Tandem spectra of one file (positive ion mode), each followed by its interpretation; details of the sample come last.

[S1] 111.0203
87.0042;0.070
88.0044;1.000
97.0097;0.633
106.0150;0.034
Unknown. RT 604 s.

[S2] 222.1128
81.0702;0.050 "C6H9+"
82.0735;0.022
91.0544;0.438 "C7H7+"
93.0700;0.028
95.0856;0.024
102.0123;0.123
103.0156;0.026
105.0701;0.025
107.0494;0.058 "C7H7O+"
107.0855;0.030 "C8H11+"
118.0415;0.151 "C8H6O+•"
119.0494;0.694 "C8H7O+"
119.0856;0.038 "C9H11+"
120.0891;0.023
135.0443;0.398 "C8H7O2+ loss of C4H9NO"
135.1168;0.036 "C10H15+ loss of C2HNO3"
136.1201;0.030
163.0393;0.198 "C9H7O3+ loss of C3H9N"
178.1230;0.527 "C11H16NO+ loss of CO2"
204.1831;0.024
222.1130;1.000 "C12H16NO3+ (precursor)"
Composition C12H16NO3+; not identified further. RT 589 s.

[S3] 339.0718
153.0185;0.183 "C7H5O4+"
192.0417;0.039
195.0288;0.054 "C9H7O5+"
205.0500;0.550 "C11H9O4+"
219.0655;0.046 "C12H11O4+"
229.0503;0.058 "C13H9O4+"
231.0657;0.051 "C13H11O4+"
233.0449;0.063 "C12H9O5+"
247.0608;0.049 "C13H11O5+ loss of C2H4O4"
249.0397;1.000 "C12H9O6+ loss of C3H6O3"
249.0760;0.279 "C13H13O5+ loss of C2H2O4"
275.0550;0.034
293.0656;0.125 "C14H13O7+ loss of CH2O2"
295.0811;0.120 "C14H15O7+ loss of CO2"
321.0608;0.161 "C15H13O8+ loss of H2O"
339.0720;0.892 "C15H15O9+ (precursor)"
C15H15O9+; most likely C15H14O9 as [M+H]+. No structure assigned. RT 559 s.

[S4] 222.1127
91.0544;0.410 "C7H7+"
107.0493;0.067 "C7H7O+"
118.0414;0.118 "C8H6O+•"
119.0494;0.723 "C8H7O+"
135.0443;0.393 "C8H7O2+ loss of C4H9NO"
163.0392;0.165 "C9H7O3+ loss of C3H9N"
178.1229;0.511 "C11H16NO+ loss of CO2"
222.1129;1.000 "C12H16NO3+ (precursor)"
Composition C12H16NO3+; not identified further. RT 578 s.

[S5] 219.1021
83.0494;0.803 "C5H7O+"
91.0543;0.178 "C7H7+"
93.0700;0.314 "C7H9+"
98.9755;0.441
105.0701;0.438 "C8H9+"
116.9861;0.661
117.0701;0.209 "C9H9+"
119.0857;0.372 "C9H11+"
121.1014;0.186 "C9H13+ loss of C4H2O3"
131.0858;0.266 "C10H11+ loss of C3H4O3"
134.9967;0.855
145.1015;1.000 "C11H13+ loss of C2H2O3"
147.1170;0.190 "C11H15+ loss of C2O3"
149.0964;0.254 "C10H13O+ loss of C3H2O2"
158.9968;0.376
173.0965;0.715 "C12H13O+ loss of CH2O2"
175.1120;0.220 "C12H15O+ loss of CO2"
177.0073;0.346
177.0914;0.177 "C11H13O2+ loss of C2H2O"
191.1069;0.736 "C12H15O2+ loss of CO"
201.0913;0.370 "C13H13O2+ loss of H2O"
219.1018;0.742 "C13H15O3+ (precursor)"
Composition C13H15O3+; not identified further. RT 584 s.
Structure candidates for C13H16O4 [M+H-H2O]+, most likely first: CC1(C)CC(=O)C2=C(C1)OC1(C)OC(=O)CC21: 0.05; CC1(C)CC(=O)C2=C(C1)OC1OC(=O)CC21C: 0.05; Waol A FD-211, CC=CC1OC2C(=CC1O)C(=O)OC2C=CC: 0.03; not listed: 0.87

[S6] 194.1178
107.0493;0.126 "C7H7O+ loss of C4H9NO"
135.0442;1.000 "C8H7O2+ loss of C3H9N"
194.1177;0.989 "C11H16NO2+ (precursor)"
Composition C11H16NO2+; not identified further. RT 579 s.

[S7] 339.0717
153.0184;0.170 "C7H5O4+"
177.0555;0.036
192.0413;0.033
195.0286;0.041 "C9H7O5+"
205.0499;0.515 "C11H9O4+"
219.0652;0.052 "C12H11O4+"
229.0498;0.051 "C13H9O4+"
231.0657;0.049 "C13H11O4+"
233.0441;0.063 "C12H9O5+"
247.0605;0.040 "C13H11O5+ loss of C2H4O4"
249.0396;1.000 "C12H9O6+ loss of C3H6O3"
249.0760;0.285 "C13H13O5+ loss of C2H2O4"
275.0561;0.062 "C14H11O6+ loss of CH2O2 + H2O"
293.0655;0.130 "C14H13O7+ loss of CH2O2"
295.0813;0.097 "C14H15O7+ loss of CO2"
321.0607;0.136 "C15H13O8+ loss of H2O"
339.0718;0.863 "C15H15O9+ (precursor)"
C15H15O9+; most likely C15H14O9 as [M+H]+. No structure assigned. RT 568 s.

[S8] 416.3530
70.0656;0.040 "C4H8N+"
81.0701;0.016 "C6H9+"
93.0701;0.012 "C7H9+"
105.0701;0.024 "C8H9+"
107.0856;0.022 "C8H11+"
109.1014;0.012 "C8H13+"
114.0916;0.018 "C6H12NO+"
121.1012;0.018 "C9H13+"
124.1123;0.027 "C8H14N+"
126.1280;0.041 "C8H16N+"
133.1013;0.020 "C10H13+"
135.1171;0.014 "C10H15+"
145.1013;0.023 "C11H13+"
147.1170;0.037 "C11H15+"
159.1172;0.029 "C12H15+"
161.1328;0.210 "C12H17+"
163.1121;0.011 "C11H15O+"
173.1328;0.018 "C13H17+"
255.2111;0.103 "C19H27+"
273.2215;0.074 "C19H29O+"
398.3427;0.136 "C27H44NO+ loss of H2O"
416.3531;1.000 "C27H46NO2+ (precursor)"
Neutral formula C27H45NO2 ([M+H]+); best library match Tomatidine, SMILES CC1CCC2(NC1)OC1CC3C4CCC5CC(O)CCC5(C)C4CCC3(C)C1C2C. Regioisomers cannot be ruled out by MS2. RT 562 s.

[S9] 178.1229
91.0544;0.306 "C7H7+ loss of C4H9NO"
119.0493;0.548 "C8H7O+ loss of C3H9N"
150.0551;0.053
163.0993;0.020
178.1229;1.000 "C11H16NO+ (precursor)"
Composition C11H16NO+; not identified further. RT 580 s.
Structure candidates for C11H16NO [M]+, most likely first: [(E)-2-(4-hydroxyphenyl)ethenyl]-trimethylazanium, C[N+](C)(C)C=Cc1ccc(O)cc1: 0.12; trimethyl(phenacyl)azanium, C[N+](C)(C)CC(=O)c1ccccc1: 0.10; trimethyl-(4-methylbenzoyl)azanium, Cc1ccc(C(=O)[N+](C)(C)C)cc1: 0.06; (2-formylphenyl)methyl-trimethylazanium, C[N+](C)(C)Cc1ccccc1C=O: 0.05; not listed: 0.67

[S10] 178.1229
91.0544;0.445 "C7H7+ loss of C4H9NO"
119.0493;0.764 "C8H7O+ loss of C3H9N"
150.0552;0.082
178.1229;1.000 "C11H16NO+ (precursor)"
Composition C11H16NO+; not identified further. RT 589 s.
Structure candidates for C11H16NO [M]+, most likely first: [(E)-2-(4-hydroxyphenyl)ethenyl]-trimethylazanium, C[N+](C)(C)C=Cc1ccc(O)cc1: 0.12; trimethyl(phenacyl)azanium, C[N+](C)(C)CC(=O)c1ccccc1: 0.10; trimethyl-(4-methylbenzoyl)azanium, Cc1ccc(C(=O)[N+](C)(C)C)cc1: 0.06; (2-formylphenyl)methyl-trimethylazanium, C[N+](C)(C)Cc1ccccc1C=O: 0.05; not listed: 0.67

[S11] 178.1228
91.0544;0.430 "C7H7+ loss of C4H9NO"
119.0494;0.813 "C8H7O+ loss of C3H9N"
150.0552;0.079
178.1229;1.000 "C11H16NO+ (precursor)"
Composition C11H16NO+; not identified further. RT 561 s.
Structure candidates for C11H16NO [M]+, most likely first: [(E)-2-(4-hydroxyphenyl)ethenyl]-trimethylazanium, C[N+](C)(C)C=Cc1ccc(O)cc1: 0.12; trimethyl(phenacyl)azanium, C[N+](C)(C)CC(=O)c1ccccc1: 0.10; trimethyl-(4-methylbenzoyl)azanium, Cc1ccc(C(=O)[N+](C)(C)C)cc1: 0.06; (2-formylphenyl)methyl-trimethylazanium, C[N+](C)(C)Cc1ccccc1C=O: 0.05; not listed: 0.67

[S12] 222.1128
91.0543;0.408 "C7H7+"
107.0491;0.056 "C7H7O+"
118.0415;0.097 "C8H6O+•"
119.0493;0.637 "C8H7O+"
121.0648;0.159 "C8H9O+"
135.0442;0.368 "C8H7O2+ loss of C4H9NO"
138.0913;0.044 "C8H12NO+ loss of C4H4O2"
149.0236;0.026 "C8H5O3+ loss of C4H11N"
163.0393;0.176 "C9H7O3+ loss of C3H9N"
178.1228;0.479 "C11H16NO+ loss of CO2"
222.1127;1.000 "C12H16NO3+ (precursor)"
Composition C12H16NO3+; not identified further. RT 569 s.

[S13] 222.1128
91.0544;0.393 "C7H7+"
107.0491;0.077 "C7H7O+"
118.0415;0.131 "C8H6O+•"
119.0493;0.700 "C8H7O+"
135.0443;0.363 "C8H7O2+ loss of C4H9NO"
163.0392;0.161 "C9H7O3+ loss of C3H9N"
176.1158;0.145
178.1229;0.544 "C11H16NO+ loss of CO2"
204.1108;0.096
222.1129;1.000 "C12H16NO3+ (precursor)"
Composition C12H16NO3+; not identified further. RT 615 s.

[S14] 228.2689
71.0859;0.294 "C5H11+"
85.1014;0.204 "C6H13+"
228.2690;1.000 "C15H34N+ (precursor)"
Composition C15H34N+; not identified further. Class: Organonitrogen compounds. RT 617 s.

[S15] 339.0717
153.0185;0.209 "C7H5O4+"
192.0419;0.041
195.0293;0.046 "C9H7O5+"
205.0499;0.609 "C11H9O4+"
219.0654;0.055 "C12H11O4+"
229.0499;0.055 "C13H9O4+"
231.0656;0.057 "C13H11O4+"
233.0446;0.064 "C12H9O5+"
247.0601;0.052 "C13H11O5+ loss of C2H4O4"
249.0397;1.000 "C12H9O6+ loss of C3H6O3"
249.0760;0.313 "C13H13O5+ loss of C2H2O4"
275.0554;0.034
293.0654;0.128 "C14H13O7+ loss of CH2O2"
295.0811;0.097 "C14H15O7+ loss of CO2"
321.0606;0.117 "C15H13O8+ loss of H2O"
339.0718;0.847 "C15H15O9+ (precursor)"
C15H15O9+; most likely C15H14O9 as [M+H]+. No structure assigned. RT 577 s.

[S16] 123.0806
70.0130;0.099
79.0182;0.717 "C5H3O+ loss of C3H8"
79.0545;0.026
81.0701;0.174 "C6H9+ loss of C2H2O"
88.0233;0.405
95.0493;0.031 "C6H7O+ loss of C2H4"
95.0857;0.086 "C7H11+ loss of CO"
100.0245;0.218
118.0351;0.092
123.0806;1.000 "C8H11O+ (precursor)"
C8H11O+; most likely C8H10O as [M+H]+. No structure assigned. RT 611 s.
Structure candidates for C8H10O [M+H]+, most likely first: 4-Ethylphenol, CCc1ccc(O)cc1: 0.13; 1-Phenylethanol, CC(O)c1ccccc1: 0.05; 2-Methylbenzyl alcohol, Cc1ccccc1CO: 0.04; 2,6-Xylenol, Cc1cccc(C)c1O: 0.03; not listed: 0.75

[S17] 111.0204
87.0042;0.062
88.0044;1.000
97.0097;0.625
Not annotated. RT 616 s.

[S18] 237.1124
79.0545;0.904 "C6H7+"
81.0702;0.934 "C6H9+"
83.0494;0.692 "C5H7O+"
105.0700;0.595 "C8H9+"
107.0493;0.704 "C7H7O+"
107.0857;0.453 "C8H11+"
109.0650;0.525 "C7H9O+"
121.0649;0.709 "C8H9O+"
121.1013;0.468 "C9H13+"
125.0599;0.450 "C7H9O2+"
133.0650;0.636 "C9H9O+"
135.0442;0.717 "C8H7O2+"
149.0964;0.919 "C10H13O+ loss of C3H4O3"
153.0549;0.704 "C8H9O3+ loss of C5H8O"
159.1171;0.492 "C12H15+ loss of CH2O4"
161.0602;0.722 "C10H9O2+ loss of C3H8O2"
177.0913;0.990 "C11H13O2+ loss of C2H4O2"
179.0706;0.771 "C10H11O3+ loss of C3H6O"
191.1068;0.950 "C12H15O2+ loss of CH2O2"
193.0862;0.854 "C11H13O3+ loss of C2H4O"
219.1020;0.778 "C13H15O3+ loss of H2O"
237.1120;1.000 "C13H17O4+ (precursor)"
Composition C13H17O4+; not identified further. RT 592 s.

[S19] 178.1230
91.0544;0.406 "C7H7+ loss of C4H9NO"
119.0494;0.740 "C8H7O+ loss of C3H9N"
150.0551;0.076
172.9531;0.027
178.1230;1.000 "C11H16NO+ (precursor)"
Composition C11H16NO+; not identified further. RT 598 s.
Structure candidates for C11H16NO [M]+, most likely first: [(E)-2-(4-hydroxyphenyl)ethenyl]-trimethylazanium, C[N+](C)(C)C=Cc1ccc(O)cc1: 0.12; trimethyl(phenacyl)azanium, C[N+](C)(C)CC(=O)c1ccccc1: 0.10; trimethyl-(4-methylbenzoyl)azanium, Cc1ccc(C(=O)[N+](C)(C)C)cc1: 0.06; (2-formylphenyl)methyl-trimethylazanium, C[N+](C)(C)Cc1ccccc1C=O: 0.05; not listed: 0.67

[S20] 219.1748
83.0494;0.366 "C5H7O+"
93.0700;0.190 "C7H9+"
98.9755;0.189
105.0701;0.374 "C8H9+"
107.0856;0.178 "C8H11+"
116.9861;0.290
117.0701;0.205 "C9H9+"
119.0858;0.287 "C9H11+"
121.1014;0.175 "C9H13+ loss of C6H10O"
131.0858;0.189 "C10H11+ loss of C5H12O"
133.1014;0.185 "C10H13+ loss of C5H10O"
134.9967;0.311
145.1014;0.552 "C11H13+ loss of C4H10O"
147.1171;0.360 "C11H15+ loss of C4H8O"
159.1172;1.000 "C12H15+ loss of C3H8O"
161.1328;0.186 "C12H17+ loss of C3H6O"
163.1121;0.173 "C11H15O+ loss of C4H8"
173.0965;0.267
191.1069;0.281
201.0913;0.153
201.1641;0.585 "C15H21+ loss of H2O"
219.1749;0.867 "C15H23O+ (precursor)"
Composition C15H23O+; not identified further. RT 589 s.

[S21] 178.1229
91.0544;0.418 "C7H7+ loss of C4H9NO"
119.0493;0.777 "C8H7O+ loss of C3H9N"
150.0552;0.073
172.9530;0.036
178.1228;1.000 "C11H16NO+ (precursor)"
Composition C11H16NO+; not identified further. RT 607 s.
Structure candidates for C11H16NO [M]+, most likely first: [(E)-2-(4-hydroxyphenyl)ethenyl]-trimethylazanium, C[N+](C)(C)C=Cc1ccc(O)cc1: 0.12; trimethyl(phenacyl)azanium, C[N+](C)(C)CC(=O)c1ccccc1: 0.10; trimethyl-(4-methylbenzoyl)azanium, Cc1ccc(C(=O)[N+](C)(C)C)cc1: 0.06; (2-formylphenyl)methyl-trimethylazanium, C[N+](C)(C)Cc1ccccc1C=O: 0.05; not listed: 0.67

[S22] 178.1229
91.0544;0.412 "C7H7+ loss of C4H9NO"
119.0493;0.763 "C8H7O+ loss of C3H9N"
150.0551;0.077
178.1228;1.000 "C11H16NO+ (precursor)"
Composition C11H16NO+; not identified further. RT 570 s.
Structure candidates for C11H16NO [M]+, most likely first: [(E)-2-(4-hydroxyphenyl)ethenyl]-trimethylazanium, C[N+](C)(C)C=Cc1ccc(O)cc1: 0.12; trimethyl(phenacyl)azanium, C[N+](C)(C)CC(=O)c1ccccc1: 0.10; trimethyl-(4-methylbenzoyl)azanium, Cc1ccc(C(=O)[N+](C)(C)C)cc1: 0.06; (2-formylphenyl)methyl-trimethylazanium, C[N+](C)(C)Cc1ccccc1C=O: 0.05; not listed: 0.67

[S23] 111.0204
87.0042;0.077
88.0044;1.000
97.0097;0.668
No confident match or formula. RT 565 s.

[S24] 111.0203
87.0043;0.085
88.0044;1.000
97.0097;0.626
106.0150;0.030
No confident match or formula. RT 594 s.

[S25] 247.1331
85.0109;0.051
93.0700;0.032
159.1171;0.038
169.1049;0.087
171.0806;0.052 "C12H11O+ loss of C3H8O2"
173.1329;0.116 "C13H17+ loss of C2H2O3"
183.1176;0.044 "C14H15+ loss of CH2O2 + H2O"
186.1043;0.482 "C13H14O+•"
201.1277;0.344 "C14H17O+ loss of CH2O2"
211.1125;0.041 "C15H15O+ loss of 2 H2O"
214.0995;0.071
229.1229;1.000 "C15H17O2+ loss of H2O"
247.1356;0.123 "C15H19O3+ (precursor)"
Composition C15H19O3+; not identified further. RT 620 s.

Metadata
Sample origin: Solanum lycopersicum
MS platform: Q Exactive
Preparation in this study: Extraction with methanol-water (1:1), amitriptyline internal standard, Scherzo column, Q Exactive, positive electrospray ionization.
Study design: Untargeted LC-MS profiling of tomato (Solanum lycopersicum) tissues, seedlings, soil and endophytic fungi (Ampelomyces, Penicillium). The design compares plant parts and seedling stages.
Extract: moist swab (50% ethanol)
Material: Surface
Method: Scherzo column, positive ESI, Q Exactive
Title: Tomato Endophyte Positive Mode
Accession: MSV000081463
